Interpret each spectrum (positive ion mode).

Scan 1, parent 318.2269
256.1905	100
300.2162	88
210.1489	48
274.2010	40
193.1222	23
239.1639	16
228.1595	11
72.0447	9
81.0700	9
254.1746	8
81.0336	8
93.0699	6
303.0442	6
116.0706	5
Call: Main product ions: 300.2162 C16H30NO4+, 274.2010 C14H28NO4+, 256.1905 C14H26NO3+. Tentative composition C16H32NO5+. RT = 8.5 min

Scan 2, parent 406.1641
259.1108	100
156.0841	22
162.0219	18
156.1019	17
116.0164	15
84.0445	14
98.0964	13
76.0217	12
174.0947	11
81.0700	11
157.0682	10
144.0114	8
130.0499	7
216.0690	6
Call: Ion C16H28N3O7S+, likely [M+H]+ of C16H27N3O7S; structure open. Likely class: Carboxylic acids and derivatives. RT = 8.3 min.
Chance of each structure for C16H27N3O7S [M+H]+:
  0.37 CCCC(CC=O)SCC(NC(=O)CCC(N)C(=O)O)C(=O)NCC(=O)O
  0.63 none of these

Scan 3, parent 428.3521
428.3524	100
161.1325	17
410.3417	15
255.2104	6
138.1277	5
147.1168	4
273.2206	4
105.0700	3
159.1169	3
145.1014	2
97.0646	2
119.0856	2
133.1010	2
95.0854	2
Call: Ion C28H46NO2+, likely [M+H]+ of C28H45NO2; structure open. Likely class: Steroids and steroid derivatives. RT = 8.4 min

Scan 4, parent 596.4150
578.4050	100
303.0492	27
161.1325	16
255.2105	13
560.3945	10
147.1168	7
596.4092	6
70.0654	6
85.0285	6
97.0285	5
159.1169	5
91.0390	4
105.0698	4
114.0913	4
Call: Ion C33H58NO8+, likely [M+H]+ of C33H57NO8; structure open. Likely class: Steroids and steroid derivatives. RT = 8.4 min.
Chance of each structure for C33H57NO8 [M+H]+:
  0.14 Jurubin, CC(CCC1(O)OC2CC3C4CCC5CC(N)CCC5(C)C4CCC3(C)C2C1C)COC1OC(CO)C(O)C(O)C1O
  0.09 CC1CCC2(NC1)OC1CC3C4CCC5CC(OC(O)C(O)C(O)C(O)C(O)CO)CCC5(C)C4CCC3(C)C1C2C (in silico)
  0.77 none of these

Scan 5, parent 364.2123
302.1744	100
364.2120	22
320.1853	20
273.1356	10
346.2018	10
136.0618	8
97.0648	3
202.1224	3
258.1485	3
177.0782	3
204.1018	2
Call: Peaks explained: 346.2018 C20H28NO4+, 320.1853 C18H26NO4+, 302.1744 C18H24NO3+. Composition C20H30NO5+; not identified further. RT = 8.3 min

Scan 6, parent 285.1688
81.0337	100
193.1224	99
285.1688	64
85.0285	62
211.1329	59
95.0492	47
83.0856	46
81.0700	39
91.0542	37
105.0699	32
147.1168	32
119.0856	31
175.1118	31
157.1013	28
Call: Composition C15H25O5+; not identified further. Likely class: Fatty Acyls. RT = 8.3 min

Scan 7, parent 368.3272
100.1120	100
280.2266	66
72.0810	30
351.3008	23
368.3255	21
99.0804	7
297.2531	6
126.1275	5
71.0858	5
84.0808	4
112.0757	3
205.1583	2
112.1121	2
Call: Peaks explained: 280.2266 C17H30NO2+, 100.1120 C6H14N+. Composition C21H42N3O2+; not identified further. RT = 8.3 min

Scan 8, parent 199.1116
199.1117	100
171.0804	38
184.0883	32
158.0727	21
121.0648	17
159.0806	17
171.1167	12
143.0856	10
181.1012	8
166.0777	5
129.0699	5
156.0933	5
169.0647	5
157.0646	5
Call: Composition C14H15O+; not identified further. RT = 8.1 min

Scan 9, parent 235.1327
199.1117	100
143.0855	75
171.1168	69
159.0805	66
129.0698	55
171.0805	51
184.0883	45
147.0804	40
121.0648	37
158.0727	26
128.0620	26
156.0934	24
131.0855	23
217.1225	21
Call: Composition C14H19O3+; not identified further. RT = 8.1 min

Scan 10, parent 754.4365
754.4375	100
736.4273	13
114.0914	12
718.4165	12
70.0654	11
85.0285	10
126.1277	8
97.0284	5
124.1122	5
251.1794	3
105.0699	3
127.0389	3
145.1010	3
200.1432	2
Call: Ion C39H64NO13+, likely [M+H]+ of C39H63NO13; structure open. Likely class: Steroids and steroid derivatives. RT = 8.3 min.
Chance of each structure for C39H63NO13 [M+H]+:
  0.15 CC1CCC2(NC1)OC1CC3C4CC=C5CC(OC6OC(CO)C(OC7OC(CO)C(O)C(O)C7O)C(O)C6O)CCC5(C)C4CC(O)C3(C)C1C2C (in silico)
  0.85 none of these

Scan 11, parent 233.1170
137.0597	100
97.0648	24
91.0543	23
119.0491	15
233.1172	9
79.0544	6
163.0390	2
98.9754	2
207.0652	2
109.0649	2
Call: Peaks explained: 137.0597 C8H9O2+, 97.0648 C6H9O+. Composition C14H17O3+; not identified further. RT = 8.3 min

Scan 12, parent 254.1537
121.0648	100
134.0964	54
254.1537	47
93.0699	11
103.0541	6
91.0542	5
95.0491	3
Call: Peaks explained: 134.0964 C9H12N+, 121.0648 C8H9O+, 103.0541 C8H7+, 93.0699 C7H9+. Composition C17H20NO+; not identified further. RT = 8.2 min

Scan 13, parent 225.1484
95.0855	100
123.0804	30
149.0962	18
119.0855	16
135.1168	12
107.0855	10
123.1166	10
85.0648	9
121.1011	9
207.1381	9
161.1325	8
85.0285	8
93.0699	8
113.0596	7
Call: Main product ions: 123.0804 C8H11O+, 95.0855 C7H11+. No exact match. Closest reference: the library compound, CC(=O)CCCCC(=O)CCCCC(=O)O ([M+H-H2O]+ 211.1329), shifted by +14.0157 (+CH2). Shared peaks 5, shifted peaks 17. Ion formula C13H21O3+. The formula is firmer than the structure. RT = 8.2 min

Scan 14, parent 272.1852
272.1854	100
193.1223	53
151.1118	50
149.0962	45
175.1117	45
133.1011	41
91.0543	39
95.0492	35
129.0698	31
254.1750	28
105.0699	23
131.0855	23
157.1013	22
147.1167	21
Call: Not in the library, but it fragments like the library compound (NC(CCCCCC(=O)O)CCCCC(=O)O) offset by +26.0157 = +C2H2. (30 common, 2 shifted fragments) Formula C14H25NO4, [M+H]+. The formula is firmer than the structure. RT = 8.1 min

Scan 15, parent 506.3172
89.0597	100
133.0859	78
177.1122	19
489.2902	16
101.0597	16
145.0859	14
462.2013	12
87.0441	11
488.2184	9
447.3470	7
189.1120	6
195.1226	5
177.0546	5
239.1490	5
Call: Ion C21H48NO12+, likely [M+NH4]+ of C21H44O12; structure open. RT = 8.2 min.
Chance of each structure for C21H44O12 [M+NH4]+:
  0.06 OCCOCCOCCOCCOCCOCC(O)COCCOCCOCCOCCO (in silico)
  0.06 OCCOCCOCCOCCOCCOCCOCC(O)COCCOCCOCCO (in silico)
  0.88 none of these

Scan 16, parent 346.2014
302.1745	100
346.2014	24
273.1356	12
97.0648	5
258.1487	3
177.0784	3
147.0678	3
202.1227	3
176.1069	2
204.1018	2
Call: Composition C20H28NO4+; not identified further. RT = 8.4 min

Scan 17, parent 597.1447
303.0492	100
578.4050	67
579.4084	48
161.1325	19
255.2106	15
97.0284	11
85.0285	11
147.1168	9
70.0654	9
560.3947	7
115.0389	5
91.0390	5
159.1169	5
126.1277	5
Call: Composition C26H29O16+; not identified further. Likely class: Flavonoids. RT = 8.4 min

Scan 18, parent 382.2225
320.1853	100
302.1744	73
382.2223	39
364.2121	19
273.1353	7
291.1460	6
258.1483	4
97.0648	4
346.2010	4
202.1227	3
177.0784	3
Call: Fragments: 364.2121 C20H30NO5+, 320.1853 C18H26NO4+, 302.1744 C18H24NO3+. Ion C20H32NO6+, likely [M+H]+ of C20H31NO6; structure open. RT = 8.2 min

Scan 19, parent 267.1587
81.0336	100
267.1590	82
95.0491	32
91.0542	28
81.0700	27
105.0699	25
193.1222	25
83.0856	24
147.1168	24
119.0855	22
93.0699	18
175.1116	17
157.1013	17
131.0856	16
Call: Main product ions: 95.0491 C6H7O+, 81.0336 C5H5O+. Composition C15H23O4+; not identified further. RT = 8.4 min

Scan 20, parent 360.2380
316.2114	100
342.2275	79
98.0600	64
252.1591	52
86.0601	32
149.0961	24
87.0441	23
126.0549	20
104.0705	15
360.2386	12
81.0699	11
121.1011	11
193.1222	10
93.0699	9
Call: Fragments: 342.2275 C18H32NO5+, 316.2114 C16H30NO5+, 149.0961 C10H13O+, 98.0600 C5H8NO+, 87.0441 C4H7O2+, 86.0601 C4H8NO+. Tentative composition C18H34NO6+. RT = 8.4 min

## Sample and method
Organism or sample type: Solanum lycopersicum
Instrument: Q Exactive
Method: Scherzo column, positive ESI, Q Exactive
Material: Leaves
Extract: methanol-water (1:1)
Data set: Tomato Endophyte Positive Mode
